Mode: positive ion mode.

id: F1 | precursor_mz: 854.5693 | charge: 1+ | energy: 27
(95.0850,32)
(265.2508,45) = C18H33O+
(577.5151,999) = C37H69O4+
//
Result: phosphatidylinositol; PI 34:1; C43H81O13P; [M+NH4]+. RT = 629 s

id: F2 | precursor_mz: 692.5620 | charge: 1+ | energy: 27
(83.0598,74)
(84.0439,132) = C4H6NO+
(95.0849,59) = C7H11+
(101.0702,90)
(102.0541,59) = C4H8NO2+
(129.0650,759)
(130.0490,959) = C5H8NO3+
(131.0524,129)
(135.1159,47) = C10H15+
(147.0754,615)
(148.0788,81)
(184.0720,999) = C5H15NO4P+
(185.0756,201)
(186.0765,140)
(243.2088,53) = C18H27+
(261.2191,148) = C18H29O+
(262.2228,128)
(391.2649,49)
(407.2881,46) = C21H44O5P+
(408.2919,56)
(410.3068,46)
(577.5060,155)
//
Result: [M+H]+ of PC O-30:0, C38H78NO7P (rule-based lipid annotation). RT = 632 s

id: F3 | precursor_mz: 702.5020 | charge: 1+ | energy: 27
(184.0722,999) = C5H15NO4P+
(185.0755,145)
(561.4843,58) = C36H65O4+
//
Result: Ion formula C38H73NO8P+; adduct and structure open. Confidence 0.99. RT = 634 s

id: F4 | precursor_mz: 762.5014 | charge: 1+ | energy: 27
(81.0695,38)
(95.0851,57) = C7H11+
(97.1007,33)
(109.1006,40) = C8H13+
(120.9654,213)
(123.1161,32)
(164.0072,510) = C2H8NNaO4P+
(184.0721,67)
(239.2353,36)
(265.2505,54)
(439.2182,42)
(577.5151,999)
(599.4996,231)
(621.4814,634) = C39H66NaO4+
(639.4925,32)
(719.4575,150) = C39H69NaO8P+ (loss of C2H5N)
(762.5000,92) = C41H74NNaO8P+ precursor
//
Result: Ion formula C41H74NNaO8P+; adduct and structure open. Confidence 0.94. RT = 643 s

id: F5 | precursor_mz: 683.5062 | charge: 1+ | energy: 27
(120.9653,125)
(164.0072,269) = C2H8NNaO4P+
(184.0722,85)
(542.4871,999) = C34H65NNaO2+
(560.4975,137) = C34H67NNaO3+
(622.4532,31)
(640.4633,383) = C34H68NNaO6P+ (loss of C2H5N)
(683.5054,189) = C36H73N2NaO6P+ precursor
//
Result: Ion formula C36H73N2NaO6P+; adduct and structure open. Confidence 0.97. RT = 645 s

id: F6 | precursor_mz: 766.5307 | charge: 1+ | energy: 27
(86.0960,54) = C5H12N+
(95.0850,38)
(109.1007,31)
(146.9809,231) = C2H5NaO4P+
(184.0721,94)
(265.2507,38)
(339.2870,32)
(561.4837,89)
(577.5151,999)
(583.4658,331)
(625.5153,85)
(707.4577,122) = C38H69NaO8P+ (loss of C3H9N)
(766.5307,65) = C41H78NNaO8P+ precursor
//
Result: Ion formula C41H78NNaO8P+; adduct and structure open. Confidence 0.97. RT = 645 s

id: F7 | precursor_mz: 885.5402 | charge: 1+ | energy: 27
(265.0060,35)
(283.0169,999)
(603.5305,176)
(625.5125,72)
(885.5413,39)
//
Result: C45H83NaO13P+; most likely C45H83O13P as [M+Na]+. No structure assigned. Confidence 0.94. RT = 650 s

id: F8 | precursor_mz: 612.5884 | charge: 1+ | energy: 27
(245.2249,11) = C18H29+
(263.2352,12) = C18H31O+
(279.2301,6) = C18H31O2+
(280.2331,5)
(281.2451,5) = C18H33O2+
(283.2611,95) = C18H35O2+
(299.2560,13) = C18H35O3+
(311.2921,92) = C20H39O2+
(328.3186,113) = C20H42NO2+
(356.3497,117) = C22H46NO2+
(550.5515,31) = C36H72NO2+ (loss of C2H6O2)
(577.5142,6)
(612.5884,999) = C38H78NO4+ precursor
//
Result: Ion formula C38H78NO4+; adduct and structure open. Confidence 0.94. RT = 683 s

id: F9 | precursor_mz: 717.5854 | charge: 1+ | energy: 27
(184.0721,999) = C5H15NO4P+
(576.5032,187)
//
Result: sphingomyelin; SM 35:1;O2; C40H81N2O6P; [M+H]+. RT = 686 s

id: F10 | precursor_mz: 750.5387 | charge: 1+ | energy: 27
(81.0694,49) = C6H9+
(91.0538,48) = C7H7+
(93.0694,40) = C7H9+
(95.0851,50) = C7H11+
(117.0692,48) = C9H9+
(119.0848,50) = C9H11+
(131.0847,46) = C10H11+
(135.1160,40)
(145.1002,42) = C11H13+
(159.1158,39)
(164.0072,62) = C2H8NNaO4P+
(184.0721,999)
(185.0756,259)
(186.0763,168)
(201.1628,46) = C15H21+
(294.3136,73) = C20H40N+
(307.2975,51)
(359.2555,332)
(392.2896,235)
(587.5350,39)
(609.5172,47) = C39H70NaO3+
(707.4915,83) = C39H73NaO7P+ (loss of C2H5N)
//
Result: Ion formula C41H78NNaO7P+; adduct and structure open. Another ion of the same compound would help confirm this. Confidence 0.97. RT = 687 s

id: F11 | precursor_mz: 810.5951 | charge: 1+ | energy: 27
(86.0960,31)
(184.0721,999) = C5H15NO4P+
//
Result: C46H85NO8P+; most likely C46H84NO8P as [M+H]+. No structure assigned. Confidence 0.96. RT = 688 s

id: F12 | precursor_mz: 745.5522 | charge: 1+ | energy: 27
(95.0851,40) = C7H11+
(184.0722,111) = C5H15NO4P+
(265.2509,61) = C18H33O+
(266.2543,47)
(603.5317,68)
(604.5347,999)
//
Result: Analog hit: PE 34:2 | [M+H]+ | delta +29.0265 | +CH3N. So [M+H]+ of C40H77N2O8P. Treat the relationship as a lead only. RT = 689 s

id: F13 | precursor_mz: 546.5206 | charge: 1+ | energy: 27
(206.1888,999) = C14H24N+
(234.2198,246) = C16H28N+
(528.5101,52) = C36H66NO+ (loss of H2O)
//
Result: Ion formula C36H68NO2+; adduct and structure open. Class: Fatty Acyls. Confidence 1.00. RT = 713 s

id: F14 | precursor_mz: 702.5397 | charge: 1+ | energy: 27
(81.0691,51) = C6H9+
(83.0848,32)
(89.0589,48)
(95.0851,58) = C7H11+
(97.1003,48) = C7H13+
(109.1003,35)
(121.1006,58) = C9H13+
(133.0847,46)
(135.1156,48) = C10H15+
(184.0720,109) = C5H15NO4P+
(219.2086,31)
(283.2241,36)
(294.3133,60) = C20H40N+
(307.2974,73) = C21H39O+
(311.2556,999) = C19H35O3+
(313.2711,160) = C19H37O3+
(339.2868,205) = C21H39O3+
(364.2574,70)
(390.2736,55) = C20H41NO4P+
(392.2895,273) = C20H43NO4P+
(561.5217,45) = C37H69O3+
//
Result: Ion formula C39H77NO7P+; adduct and structure open. Class: Glycerophospholipids. Confidence 0.98. RT = 715 s

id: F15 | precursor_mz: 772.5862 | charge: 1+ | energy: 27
(86.0960,31)
(184.0721,999) = C5H15NO4P+
(631.5616,582) = C41H75O4+
//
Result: Ion formula C43H83NO8P+; adduct and structure open. Confidence 1.00. RT = 728 s

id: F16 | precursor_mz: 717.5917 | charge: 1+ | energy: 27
(184.0720,925) = C5H15NO4P+
(208.2045,253) = C14H26N+
(236.2356,125) = C16H30N+
(364.3551,62) = C24H46NO+
(392.3855,141) = C26H50NO+
(558.5570,999) = C38H72NO+
(576.5065,49) = C33H71NO4P+
(576.5673,910) = C38H74NO2+
(656.5327,50) = C38H75NO5P+ (loss of C2H7NO)
//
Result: Ion formula C40H82N2O6P+; adduct and structure open. Class: Organic phosphoric acids and derivatives. Confidence 0.99. RT = 734 s

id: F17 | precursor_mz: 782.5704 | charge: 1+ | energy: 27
(86.0960,73) = C5H12N+
(146.9808,210) = C2H5NaO4P+
(184.0721,999)
(577.5153,88)
(599.4970,240)
(723.4886,98) = C39H73NaO8P+ (loss of C3H9N)
(782.5621,76) = C42H82NNaO8P+ precursor
//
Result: Ion formula C42H82NNaO8P+; adduct and structure open. Class: Glycerophospholipids. Another ion of the same compound would help confirm this. Confidence 0.94. RT = 737 s

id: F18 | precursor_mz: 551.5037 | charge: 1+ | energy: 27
(81.0695,107) = C6H9+
(83.0851,101) = C6H11+
(85.1007,103) = C6H13+
(95.0851,210) = C7H11+
(97.1007,81) = C7H13+
(109.1006,132) = C8H13+
(111.1163,34) = C8H15+
(123.1161,83) = C9H15+
(125.1318,19) = C9H17+
(137.1316,48) = C10H17+
(151.1472,16) = C11H19+
(165.1627,16) = C12H21+
(211.2043,10) = C14H27O+
(214.8884,8)
(221.2250,23) = C16H29+
(239.2353,138) = C16H31O+
(551.4998,999) = C35H67O4+ precursor
//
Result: Ion formula C35H67O4+; adduct and structure open. Confidence 1.00. RT = 747 s

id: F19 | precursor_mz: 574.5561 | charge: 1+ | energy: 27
(206.1889,572) = C14H24N+
(220.2043,30)
(234.2199,999) = C16H28N+
(556.5415,70) = C38H70NO+ (loss of H2O)
//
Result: Ion formula C38H72NO2+; adduct and structure open. Confidence 0.99. RT = 748 s

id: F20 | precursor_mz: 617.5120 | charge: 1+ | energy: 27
(313.2715,17) = C19H37O3+
(335.2531,10)
(339.2871,21)
(361.2686,18) = C21H38NaO3+
(617.5073,999) = C37H70NaO5+ precursor
//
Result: Tentative composition C37H70NaO5+. RT = 748 s

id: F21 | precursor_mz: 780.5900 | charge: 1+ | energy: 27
(81.9478,32)
(85.1008,101) = C6H13+
(86.0960,65) = C5H12N+
(120.9654,262)
(145.9966,69) = C2H6NNaO3P+
(146.9809,138) = C2H5NaO4P+
(164.0073,675) = C2H8NNaO4P+
(184.0721,622)
(234.2202,53)
(575.4978,46)
(596.5353,34)
(597.4824,191)
(597.5383,234)
(617.5828,627)
(639.5644,322) = C41H76NaO3+
(644.5273,61)
(657.5746,82)
(721.4708,58)
(721.5305,133)
(737.5403,999) = C41H79NaO7P+ (loss of C2H5N)
(780.5837,419) = C43H84NNaO7P+ precursor
//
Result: Ion formula C43H84NNaO7P+; adduct and structure open. Another ion of the same compound would help confirm this. Confidence 0.94. RT = 763 s

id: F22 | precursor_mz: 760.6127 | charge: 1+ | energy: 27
(184.0723,999) = C5H15NO4P+
(185.0755,61)
//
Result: Lipid PC O-35:1 (C43H86NO7P, [M+H]+); chains and positions are not fixed. Confidence 0.93. RT = 764 s

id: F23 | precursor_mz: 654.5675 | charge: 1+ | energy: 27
(81.0694,39)
(83.0851,35)
(95.0850,81) = C7H11+
(97.1007,38)
(109.1006,59) = C8H13+
(123.1161,38)
(135.1160,32)
(239.2353,76) = C16H31O+
(265.2509,86) = C18H33O+
(355.2818,999) = C21H39O4+
(381.2973,717) = C23H41O4+
(383.3126,67) = C23H43O4+
(409.3285,65) = C25H45O4+
(549.4838,78) = C35H65O4+
(577.5153,280) = C37H69O4+ (loss of C2H7NO2)
//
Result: C39H76NO6+; most likely C39H72O6 as [M+NH4]+. No structure assigned. Class: Glycerolipids. Confidence 0.97. RT = 770 s

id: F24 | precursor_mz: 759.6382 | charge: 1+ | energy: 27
(184.0722,999) = C5H15NO4P+
//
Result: Level 3: SM 38:1;O2 | C43H87N2O6P | [M+H]+. Only the total of carbons and double bonds is known. RT = 774 s

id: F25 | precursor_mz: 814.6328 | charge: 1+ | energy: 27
(86.0960,31)
(184.0721,999) = C5H15NO4P+
//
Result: C46H89NO8P+; most likely C46H88NO8P as [M+H]+. No structure assigned. Class: Glycerophospholipids. Confidence 0.91. RT = 782 s

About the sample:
Species: Helicoverpa armigera
Mass spectrometer: Thermo Fusion Tribrid Orbitrap
Sample: material: whole larvae; medium: artificial diet; method: positive mode; time: mid response (12-24 h); treatment: artificial diet (control); chromatography: Reversed phase; ACQUITY UPLC HSS T3 (100 x 2.1mm,1.8um)
Title: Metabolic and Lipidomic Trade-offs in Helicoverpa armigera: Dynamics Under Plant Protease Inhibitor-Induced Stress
